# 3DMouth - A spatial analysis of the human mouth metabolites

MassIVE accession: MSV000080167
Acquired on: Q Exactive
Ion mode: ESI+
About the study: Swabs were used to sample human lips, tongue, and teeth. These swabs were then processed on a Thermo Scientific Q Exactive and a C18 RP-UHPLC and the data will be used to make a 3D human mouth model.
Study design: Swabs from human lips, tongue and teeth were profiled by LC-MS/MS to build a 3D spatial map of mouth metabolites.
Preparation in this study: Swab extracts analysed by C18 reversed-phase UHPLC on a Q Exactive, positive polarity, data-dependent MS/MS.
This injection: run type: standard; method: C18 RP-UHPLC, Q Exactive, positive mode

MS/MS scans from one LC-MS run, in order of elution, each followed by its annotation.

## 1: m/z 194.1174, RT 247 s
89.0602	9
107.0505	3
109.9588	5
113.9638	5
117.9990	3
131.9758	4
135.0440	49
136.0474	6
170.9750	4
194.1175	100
The ion is C11H16NO2+. Confidence 0.99.
Annotated peaks: 194.1175: precursor; 135.0440: C8H7O2+ loss of C3H9N; 107.0505: C7H7O+ loss of C4H9NO

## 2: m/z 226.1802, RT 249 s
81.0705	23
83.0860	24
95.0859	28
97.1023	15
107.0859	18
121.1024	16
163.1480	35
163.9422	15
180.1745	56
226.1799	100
The ion is C13H24NO2+. Confidence 1.00.
Candidates, with the chance of each: 13-amino-13-oxotridecanoic acid, NC(=O)CCCCCCCCCCCC(=O)O as [M+H-H2O]+ (in silico), p=0.09; azacyclotetradecane-2,14-dione, O=C1CCCCCCCCCCCC(=O)N1 as [M+H]+, p=0.03; 12-(methylamino)-12-oxododecanoic acid, CNC(=O)CCCCCCCCCCC(=O)O as [M+H-H2O]+, p=0.03; other, p=0.85
Annotated peaks: 226.1799: precursor; 180.1745: C12H22N+ loss of CH2O2; 163.1480: C12H19+ loss of CH5NO2; 121.1024: C9H13+; 107.0859: C8H11+; 97.1023: C7H13+; 95.0859: C7H11+; 83.0860: C6H11+; 81.0705: C6H9+

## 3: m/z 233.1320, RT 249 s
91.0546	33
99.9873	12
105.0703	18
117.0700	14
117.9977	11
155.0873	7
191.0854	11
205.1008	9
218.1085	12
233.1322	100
The ion is C18H17+. Confidence 0.99.
Annotated peaks: 233.1322: precursor; 205.1008: C16H13+ loss of C2H4; 191.0854: C15H11+ loss of C3H6; 117.0700: C9H9+; 105.0703: C8H9+; 91.0546: C7H7+
